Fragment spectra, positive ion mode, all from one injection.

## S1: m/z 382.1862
major (15-100%): 241.1225 [C16H17O2+] / 255.1379 [C17H19O2+] / 283.1326 [C18H19O3+ (loss of CH9NO4)] / 287.1271 [C17H19O4+ (loss of C2H9NO3)] / 301.1433 [C18H21O4+ (loss of CH7NO3)] / 319.1549 [C18H23O5+ (loss of CH5NO2)] / 329.1382 [C19H21O5+ (loss of 2 H2O + NH3)] / 329.1755 / 347.1125 / 347.1490 [C19H23O6+ (loss of H2O + NH3)] / 347.1868 / 364.1757 [C19H26NO6+ (loss of H2O)] / 365.1221 / 365.1601 [C19H25O7+ (loss of NH3)] / 365.1969 / 382.1864 [C19H28NO7+ (precursor)]
minor (0-15%): 159.1168 [C12H15+] / 171.1162 [C13H15+] / 177.0906 [C11H13O2+] / 183.1159 / 199.1116 [C14H15O+] / 209.1328 [C16H17+] / 211.1483 [C16H19+] / 229.1226 [C15H17O2+] / 231.1379 [C15H19O2+] / 257.1543 [C17H21O2+] / 259.1331 [C16H19O3+] / 269.1164 [C17H17O3+] / 273.1142 / 273.1481 [C17H21O3+] / 283.1680 / 301.1100 / 301.1775 / 311.1273 [C19H19O4+ (loss of H9NO3)] / 311.1617 / 319.1169 [C17H19O6+ (loss of C2H9NO)]
Result: The ion is C19H28NO7+. RT 4.5 min.

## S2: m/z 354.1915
major (15-100%): 157.1015 [C12H13+] / 173.0964 [C12H13O+] / 189.1268 [C13H17O+] / 215.1070 / 229.1223 [C15H17O2+] / 231.1378 [C15H19O2+] / 233.1175 [C14H17O3+] / 255.1374 [C17H19O2+ (loss of CH9NO4)] / 259.1327 [C16H19O3+ (loss of C2H9NO3)] / 273.1127 [C16H17O4+ (loss of C2H11NO2)] / 273.1483 [C17H21O3+ (loss of CH7NO3)] / 291.1226 [C16H19O5+ (loss of C2H9NO)] / 291.1604 / 301.1065 / 301.1432 [C18H21O4+ (loss of 2 H2O + NH3)] / 318.1716 / 319.1176 / 319.1543 [C18H23O5+ (loss of H2O + NH3)] / 336.1450 / 336.1826 / 337.1282 / 337.1649 [C18H25O6+ (loss of NH3)] / 354.1919 [C18H28NO6+ (precursor)]
minor (0-15%): 159.1166 [C12H15+] / 173.1328 [C13H17+] / 175.1109 [C12H15O+] / 185.0960 [C13H13O+] / 187.1122 [C13H15O+] / 213.1277 [C15H17O+] / 217.1220 [C14H17O2+] / 231.1028 / 241.1220 [C16H17O2+] / 245.1538 [C16H21O2+] / 277.1434 [C16H21O4+ (loss of C2H7NO2)] / 283.1336 [C18H19O3+ (loss of H9NO3)] / 301.1754
Result: Ion C18H28NO6+, likely [M+NH4]+ of C18H24O6; structure open. RT 4.6 min.

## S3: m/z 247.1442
major (15-100%): 187.1121 [C13H15O+ (loss of CH4N2O)] / 188.1070 [C12H14NO+ (loss of C2H5NO)] / 202.1227 [C13H16NO+ (loss of CH3NO)] / 230.1178 [C14H16NO2+ (loss of NH3)] / 247.1443 [C14H19N2O2+ (precursor)]
minor (0-15%): 159.0806 / 159.1171 / 172.0887 / 173.0963 [C12H13O+ (loss of C2H6N2O)] / 184.1121 [C13H14N+ (loss of CH5NO2)] / 185.0964 / 189.0910 / 218.1181 / 229.0982
Result: The ion is C14H19N2O2+. RT 4.4 min.

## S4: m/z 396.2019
major (15-100%): 255.1382 [C17H19O2+] / 287.1279 [C17H19O4+] / 297.1115 [C18H17O4+ (loss of C2H13NO3)] / 297.1483 [C19H21O3+ (loss of CH9NO4)] / 315.1215 / 315.1583 [C19H23O4+ (loss of CH7NO3)] / 325.1439 [C20H21O4+ (loss of H9NO3)] / 333.1342 [C18H21O6+ (loss of C2H9NO)] / 333.1709 [C19H25O5+ (loss of CH5NO2)] / 343.1180 / 343.1542 [C20H23O5+ (loss of 2 H2O + NH3)] / 361.1278 / 361.1655 [C20H25O6+ (loss of H2O + NH3)] / 379.1332 / 379.1829 / 396.2077
minor (0-15%): 83.0495 [C5H7O+] / 157.1017 [C12H13+] / 159.1164 [C12H15+] / 173.0959 [C12H13O+] / 175.0755 [C11H11O2+] / 183.1162 [C14H15+] / 209.1332 [C16H17+] / 213.1277 [C15H17O+] / 227.1067 / 227.1435 [C16H19O+] / 237.1275 [C17H17O+] / 239.1057 / 241.1225 / 269.1538 [C18H21O2+] / 271.1690 [C18H23O2+] / 287.0941 / 317.1393 [C18H21O5+ (loss of C2H9NO2)] / 343.1928 / 360.1451 / 378.1558
Result: Ion C20H30NO7+, likely [M+NH4]+ of C20H26O7; structure open. RT 4.5 min.

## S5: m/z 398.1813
major (15-100%): 289.1429 [C17H21O4+] / 299.1282 [C18H19O4+ (loss of CH9NO4)] / 299.1648 / 301.1426 [C18H21O4+ (loss of CH7NO4)] / 317.1382 [C18H21O5+ (loss of CH7NO3)] / 335.1488 [C18H23O6+ (loss of CH5NO2)] / 345.1335 [C19H21O6+ (loss of 2 H2O + NH3)] / 345.1705 / 363.1439 [C19H23O7+ (loss of H2O + NH3)] / 363.1820 / 381.1531 [C19H25O8+ (loss of NH3)] / 398.1821 [C19H28NO8+ (precursor)]
minor (0-15%): 123.0803 [C8H11O+] / 197.1335 [C15H17+] / 199.1114 [C14H15O+] / 201.1274 [C14H17O+] / 209.1326 [C16H17+] / 213.1277 [C15H17O+] / 215.1071 [C14H15O2+] / 229.1226 [C15H17O2+] / 239.1431 [C17H19O+] / 243.1013 / 243.1372 [C16H19O2+] / 255.1387 [C17H19O2+] / 257.1172 [C16H17O3+] / 259.0968 / 271.1318 / 273.1495 [C17H21O3+] / 281.1538 / 285.1477 [C18H21O3+] / 317.1741 / 319.1549 [C18H23O5+ (loss of CH5NO3)] / 327.1228 [C19H19O5+ (loss of H9NO3)] / 327.1602 / 363.1040 / 381.1923
Result: Ion C19H28NO8+, likely [M+NH4]+ of C19H24O8; structure open. RT 4.5 min.

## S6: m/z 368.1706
major (15-100%): 259.1325 [C16H19O3+] / 269.1176 [C17H17O3+ (loss of CH9NO4)] / 269.1538 / 287.1282 [C17H19O4+ (loss of CH7NO3)] / 305.1379 [C17H21O5+ (loss of CH5NO2)] / 315.1221 [C18H19O5+ (loss of 2 H2O + NH3)] / 315.1589 / 333.1332 [C18H21O6+ (loss of H2O + NH3)] / 333.1702 / 350.1605 [C18H24NO6+ (loss of H2O)] / 351.1443 [C18H23O7+ (loss of NH3)] / 351.1814 / 368.1667 [C18H26NO7+ (precursor)]
minor (0-15%): 109.0649 [C7H9O+] / 157.1006 [C12H13+] / 161.0961 [C11H13O+] / 173.0958 [C12H13O+] / 177.0904 [C11H13O2+] / 199.1120 [C14H15O+] / 213.1269 [C15H17O+] / 215.1433 [C15H19O+] / 227.1073 [C15H15O2+] / 229.1247 / 241.1224 [C16H17O2+] / 243.1381 [C16H19O2+] / 245.1172 [C15H17O3+] / 245.1537 [C16H21O2+] / 271.1333 [C17H19O3+ (loss of CH7NO4)] / 273.1140 / 287.1634 / 289.1437 [C17H21O4+ (loss of CH5NO3)] / 297.1129 [C18H17O4+ (loss of H9NO3)] / 305.1744 / 323.1517 / 332.1531 / 350.1989
Result: The ion is C18H26NO7+. RT 4.5 min.

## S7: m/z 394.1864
major (15-100%): 313.1437 [C19H21O4+ (loss of CH7NO3)] / 331.1542 [C19H23O5+ (loss of CH5NO2)] / 341.1389 [C20H21O5+ (loss of 2 H2O + NH3)] / 359.1493 [C20H23O6+ (loss of H2O + NH3)] / 377.1606 [C20H25O7+ (loss of NH3)] / 394.1864 [C20H28NO7+ (precursor)]
minor (0-15%): 145.1009 / 171.1170 / 173.0968 / 187.1120 [C13H15O+] / 189.1277 [C13H17O+] / 190.1350 [C13H18O+•] / 191.1436 / 225.1281 / 257.1544 / 267.1383 / 269.1547 [C18H21O2+] / 271.1334 / 285.1479 [C18H21O3+] / 295.1337 [C19H19O3+ (loss of CH9NO4)] / 313.1790 / 323.1274 [C20H19O4+ (loss of H9NO3)] / 341.1751 / 349.1721 / 376.1768 [C20H26NO6+ (loss of H2O)] / 377.1216
Result: The ion is C20H28NO7+. RT 4.6 min.

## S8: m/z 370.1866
major (15-100%): 243.1397 / 271.1323 [C17H19O3+ (loss of CH9NO4)] / 275.1266 / 289.1433 [C17H21O4+ (loss of CH7NO3)] / 299.1275 [C18H19O4+ (loss of H9NO3)] / 307.1530 [C17H23O5+ (loss of CH5NO2)] / 317.1384 [C18H21O5+ (loss of 2 H2O + NH3)] / 335.1122 / 335.1488 [C18H23O6+ (loss of H2O + NH3)] / 353.1219 / 353.1601 [C18H25O7+ (loss of NH3)]
minor (0-15%): 157.1014 [C12H13+] / 159.1176 [C12H15+] / 161.0962 [C11H13O+] / 171.1168 [C13H15+] / 177.0908 [C11H13O2+] / 185.0964 [C13H13O+] / 185.1329 [C14H17+] / 201.0905 [C13H13O2+] / 201.1277 [C14H17O+] / 215.1078 / 217.1222 [C14H17O2+] / 227.1433 [C16H19O+] / 229.1226 [C15H17O2+] / 245.1531 [C16H21O2+] / 247.1320 [C15H19O3+] / 253.1219 [C17H17O2+] / 257.1176 [C16H17O3+] / 261.1487 [C16H21O3+] / 289.1092 / 293.1378 [C16H21O5+ (loss of C2H7NO2)] / 299.1639 / 307.1172 [C16H19O6+ (loss of C2H9NO)] / 317.1006 / 317.1744 / 335.1857
Result: The ion is C18H28NO7+. RT 4.5 min.

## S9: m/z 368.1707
major (15-100%): 269.1182 [C17H17O3+ (loss of CH9NO4)] / 269.1530 / 287.1282 [C17H19O4+ (loss of CH7NO3)] / 305.1387 [C17H21O5+ (loss of CH5NO2)] / 315.1221 [C18H19O5+ (loss of 2 H2O + NH3)] / 315.1585 / 333.1336 [C18H21O6+ (loss of H2O + NH3)] / 333.1702 / 350.1614 / 351.1448 [C18H23O7+ (loss of NH3)] / 351.1815 / 368.1682 [C18H26NO7+ (precursor)]
minor (0-15%): 119.0857 [C9H11+] / 157.1013 [C12H13+] / 171.1172 [C13H15+] / 187.1130 / 199.1122 [C14H15O+] / 203.1068 [C13H15O2+] / 213.1281 [C15H17O+] / 217.1222 [C14H17O2+] / 225.1280 [C16H17O+] / 227.1072 [C15H15O2+] / 229.1227 [C15H17O2+] / 241.1223 [C16H17O2+] / 243.1389 [C16H19O2+] / 245.1176 [C15H17O3+] / 259.1331 [C16H19O3+] / 261.1494 [C16H21O3+] / 271.1322 [C17H19O3+ (loss of CH7NO4)] / 287.1646 / 289.1433 [C17H21O4+ (loss of CH5NO3)] / 297.1117 [C18H17O4+ (loss of H9NO3)] / 297.1473 / 305.1711 / 332.1521 / 350.2000
Result: Ion C18H26NO7+, likely [M+NH4]+ of C18H22O7; structure open. RT 4.4 min.

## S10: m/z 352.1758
major (15-100%): 271.1331 [C17H19O3+ (loss of CH7NO3)] / 289.1433 [C17H21O4+ (loss of CH5NO2)] / 299.1276 [C18H19O4+ (loss of 2 H2O + NH3)] / 316.1565 / 317.1389 [C18H21O5+ (loss of H2O + NH3)] / 334.1653 [C18H24NO5+ (loss of H2O)] / 335.1503 [C18H23O6+ (loss of NH3)] / 352.1774 [C18H26NO6+ (precursor)]
minor (0-15%): 110.0599 / 119.0854 [C9H11+] / 121.0649 [C8H9O+] / 124.0753 / 159.1175 [C12H15+] / 171.1169 [C13H15+] / 173.1329 [C13H17+] / 180.1384 [C11H18NO+] / 195.1168 [C15H15+] / 211.1130 / 229.1229 [C15H17O2+] / 241.1218 [C16H17O2+] / 243.1375 [C16H19O2+] / 253.1231 [C17H17O2+ (loss of CH9NO4)] / 270.1495 [C17H20NO2+ (loss of CH6O4)] / 288.1271 / 288.1602 [C17H22NO3+ (loss of CH2O2 + H2O)] / 298.1454 / 299.1638 / 307.1636 / 316.1225 / 316.1913 / 317.1038 / 317.1750 / 334.1298 / 334.2018 / 335.1115 / 335.1858
Result: The ion is C18H26NO6+. RT 4.5 min.

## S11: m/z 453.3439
major (15-100%): 114.0914 [C6H12NO+] / 209.1650 [C12H21N2O+] / 322.2490 [C18H32N3O2+] / 435.3333 [C24H43N4O3+ (loss of H2O)] / 453.3437 [C24H45N4O4+ (precursor)]
minor (0-15%): 96.0808 [C6H10N+] / 113.1074 [C6H13N2+] / 208.1811 / 226.1917 [C12H24N3O+] / 227.1753 [C12H23N2O2+] / 228.1595 [C12H22NO3+] / 321.2646 / 339.2756 [C18H35N4O2+] / 340.2602 [C18H34N3O3+]
Result: The ion is C24H45N4O4+. Class: Lactams. RT 4.4 min.

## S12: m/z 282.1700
major (15-100%): 95.0856 [C7H11+] / 100.0757 [C5H10NO+] / 123.0804 [C8H11O+] / 183.1016 [C10H15O3+ (loss of C5H9NO)] / 282.1706 [C15H24NO4+ (precursor)]
minor (0-15%): 124.0756 / 165.0914 / 222.1473 / 264.1210 / 264.1601 / 265.1553
Result: The ion is C15H24NO4+. RT 4.6 min.

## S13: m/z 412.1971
major (15-100%): 299.1279 [C18H19O4+] / 313.1438 [C19H21O4+ (loss of CH9NO4)] / 331.1538 [C19H23O5+ (loss of CH7NO3)] / 341.1386 [C20H21O5+ (loss of H9NO3)] / 349.1647 [C19H25O6+ (loss of CH5NO2)] / 359.1494 [C20H23O6+ (loss of 2 H2O + NH3)] / 359.1869 / 377.1212 / 377.1600 [C20H25O7+ (loss of H2O + NH3)] / 395.1317 / 395.1735 / 412.2007 [C20H30NO8+ (precursor)]
minor (0-15%): 109.0652 [C7H9O+] / 123.0803 [C8H11O+] / 157.1008 [C12H13+] / 171.1165 [C13H15+] / 183.1179 / 197.1327 [C15H17+] / 199.1119 [C14H15O+] / 215.1074 [C14H15O2+] / 253.1228 [C17H17O2+] / 267.1367 / 271.1325 [C17H19O3+] / 287.1280 [C17H19O4+] / 289.1432 [C17H21O4+] / 295.1339 [C19H19O3+] / 303.1564 / 313.1800 / 315.1592 [C19H23O4+ (loss of CH7NO4)] / 317.1375 [C18H21O5+ (loss of C2H9NO3)] / 331.1185 [C18H19O6+ (loss of C2H11NO2)] / 341.1748 / 349.1277 [C18H21O7+ (loss of C2H9NO)] / 359.1105 / 367.1754 [C19H27O7+ (loss of CH3NO)] / 377.1983
Result: Ion C20H30NO8+, likely [M+NH4]+ of C20H26O8; structure open. RT 4.6 min.

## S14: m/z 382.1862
major (15-100%): 157.1013 [C12H13+] / 283.1329 [C18H19O3+ (loss of CH9NO4)] / 301.1432 [C18H21O4+ (loss of CH7NO3)] / 311.1263 / 319.1551 [C18H23O5+ (loss of CH5NO2)] / 329.1378 [C19H21O5+ (loss of 2 H2O + NH3)] / 329.1756 / 347.1123 / 347.1493 [C19H23O6+ (loss of H2O + NH3)] / 347.1853 / 364.1762 [C19H26NO6+ (loss of H2O)] / 365.1226 / 365.1598 [C19H25O7+ (loss of NH3)] / 382.1875 [C19H28NO7+ (precursor)]
minor (0-15%): 161.0954 [C11H13O+] / 171.1164 [C13H15+] / 185.0964 [C13H13O+] / 197.1328 [C15H17+] / 213.1267 [C15H17O+] / 215.1068 [C14H15O2+] / 231.1375 [C15H19O2+] / 237.1273 [C17H17O+] / 241.1223 [C16H17O2+] / 255.1383 [C17H19O2+] / 257.1544 [C17H21O2+] / 273.1120 [C16H17O4+] / 273.1487 [C17H21O3+] / 283.1673 / 285.1483 [C18H21O3+ (loss of CH7NO4)] / 301.1088 / 305.1390 [C17H21O5+ (loss of C2H7NO2)] / 311.1630 / 319.1203 / 337.1687 / 346.1699 / 365.1972
Result: The ion is C19H28NO7+. RT 4.5 min.

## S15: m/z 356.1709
major (15-100%): 159.1171 [C12H15+] / 215.1073 [C14H15O2+] / 229.1229 [C15H17O2+] / 257.1178 [C16H17O3+ (loss of CH9NO4)] / 257.1537 / 275.1283 [C16H19O4+ (loss of CH7NO3)] / 275.1628 / 285.1486 / 293.1378 [C16H21O5+ (loss of CH5NO2)] / 303.1223 [C17H19O5+ (loss of 2 H2O + NH3)] / 303.1587 / 321.1333 [C17H21O6+ (loss of H2O + NH3)] / 321.1695 / 339.1440 [C17H23O7+ (loss of NH3)] / 339.1808
minor (0-15%): 109.0647 [C7H9O+] / 119.0856 [C9H11+] / 161.0965 [C11H13O+] / 171.1170 [C13H15+] / 173.0963 [C12H13O+] / 175.1123 [C12H15O+] / 185.1322 [C14H17+] / 187.1116 [C13H15O+] / 201.1270 [C14H17O+] / 203.1070 [C13H15O2+] / 205.1219 [C13H17O2+] / 211.1122 [C15H15O+] / 215.1434 [C15H19O+] / 217.1225 [C14H17O2+] / 219.1016 [C13H15O3+] / 231.1392 / 247.1336 [C15H19O3+] / 259.1348 / 261.1131 [C15H17O4+ (loss of C2H9NO3)] / 261.1479 [C16H21O3+ (loss of CH5NO4)] / 285.1157
Result: Ion C17H26NO7+, likely [M+NH4]+ of C17H22O7; structure open. RT 4.4 min.

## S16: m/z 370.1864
major (15-100%): 243.1383 [C16H19O2+] / 271.1335 [C17H19O3+ (loss of CH9NO4)] / 275.1263 / 289.1434 [C17H21O4+ (loss of CH7NO3)] / 299.1279 [C18H19O4+ (loss of H9NO3)] / 307.1542 [C17H23O5+ (loss of CH5NO2)] / 317.1383 [C18H21O5+ (loss of 2 H2O + NH3)] / 335.1489 [C18H23O6+ (loss of H2O + NH3)] / 353.1224 / 353.1599 [C18H25O7+ (loss of NH3)]
minor (0-15%): 133.1016 [C10H13+] / 171.1171 [C13H15+] / 173.0964 [C12H13O+] / 173.1324 [C13H17+] / 183.1174 [C14H15+] / 185.1326 [C14H17+] / 191.1063 [C12H15O2+] / 199.1490 [C15H19+] / 201.1281 [C14H17O+] / 215.1077 / 229.1226 [C15H17O2+] / 245.1175 [C15H17O3+] / 245.1535 [C16H21O2+] / 253.1219 [C17H17O2+] / 257.1180 [C16H17O3+] / 261.1480 [C16H21O3+] / 273.1483 [C17H21O3+ (loss of CH7NO4)] / 289.1099 / 289.1761 / 293.1381 [C16H21O5+ (loss of C2H7NO2)] / 299.1617 / 307.1203 / 317.1032 / 317.1750 / 335.1122 / 335.1855
Result: Ion C18H28NO7+, likely [M+NH4]+ of C18H24O7; structure open. RT 4.6 min.

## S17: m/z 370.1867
major (15-100%): 243.1382 [C16H19O2+] / 271.1331 [C17H19O3+ (loss of CH9NO4)] / 289.1434 [C17H21O4+ (loss of CH7NO3)] / 299.1280 [C18H19O4+ (loss of H9NO3)] / 307.1547 [C17H23O5+ (loss of CH5NO2)] / 317.1384 [C18H21O5+ (loss of 2 H2O + NH3)] / 335.1119 / 335.1492 [C18H23O6+ (loss of H2O + NH3)] / 353.1222 / 353.1602 [C18H25O7+ (loss of NH3)]
minor (0-15%): 109.0653 [C7H9O+] / 121.0648 [C8H9O+] / 159.1173 [C12H15+] / 171.1166 [C13H15+] / 177.0908 [C11H13O2+] / 183.1168 [C14H15+] / 185.1338 / 215.1062 / 217.1224 [C14H17O2+] / 227.1425 [C16H19O+] / 229.1228 [C15H17O2+] / 231.1376 [C15H19O2+] / 245.1170 [C15H17O3+] / 245.1533 [C16H21O2+] / 247.1331 [C15H19O3+] / 255.1370 / 257.1175 [C16H17O3+] / 261.1135 / 271.1670 / 273.1479 [C17H21O3+ (loss of CH7NO4)] / 275.1282 [C16H19O4+ (loss of C2H9NO3)] / 299.1650 / 307.1192 / 317.1025 / 317.1747 / 335.1846
Result: Ion C18H28NO7+, likely [M+NH4]+ of C18H24O7; structure open. RT 4.4 min.

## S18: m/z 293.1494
major (15-100%): 248.1283 [C14H18NO3+ (loss of CH3NO)] / 293.1485 [C15H21N2O4+ (precursor)]
minor (0-15%): 119.0855 [C9H11+] / 124.0760 [C7H10NO+] / 131.0851 [C10H11+] / 134.0602 [C8H8NO+] / 145.1015 [C11H13+] / 147.1165 [C11H15+] / 152.0710 [C8H10NO2+] / 157.1017 [C12H13+] / 159.1164 [C12H15+] / 171.1169 [C13H15+] / 173.0960 [C12H13O+] / 173.1328 [C13H17+] / 183.1165 [C14H15+] / 187.1119 [C13H15O+] / 201.1276 [C14H17O+ (loss of CH4N2O3)] / 202.1220 [C13H16NO+ (loss of C2H5NO3)] / 203.1068 [C13H15O2+ (loss of C2H6N2O2)] / 205.1223 [C13H17O2+ (loss of C2H4N2O2)] / 206.0812 [C11H12NO3+ (loss of C4H9NO)] / 211.1118 / 215.1066 [C14H15O2+ (loss of CH6N2O2)] / 220.0968 [C12H14NO3+ (loss of C3H7NO)] / 223.1084 [C11H15N2O3+ (loss of C4H6O)] / 229.1218 / 229.1580 / 230.1171 [C14H16NO2+ (loss of CH5NO2)] / 232.1323 [C14H18NO2+ (loss of CH3NO2)] / 247.1389 / 257.1173 / 257.1539 / 258.1133 [C15H16NO3+ (loss of H2O + NH3)] / 275.1328 / 275.1722 / 276.1227 [C15H18NO4+ (loss of NH3)]
Result: Ion formula probably C15H21N2O4+. RT 4.6 min.

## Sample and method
Source given for the study: environmental samples
MS platform: Q Exactive
Preparation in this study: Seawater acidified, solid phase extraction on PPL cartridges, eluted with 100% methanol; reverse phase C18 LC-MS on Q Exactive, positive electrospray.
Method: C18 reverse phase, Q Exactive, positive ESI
Extract: solid phase extraction (PPL), methanol
Material: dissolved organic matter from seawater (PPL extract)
Study: Lab ETNP 2017 and 2018
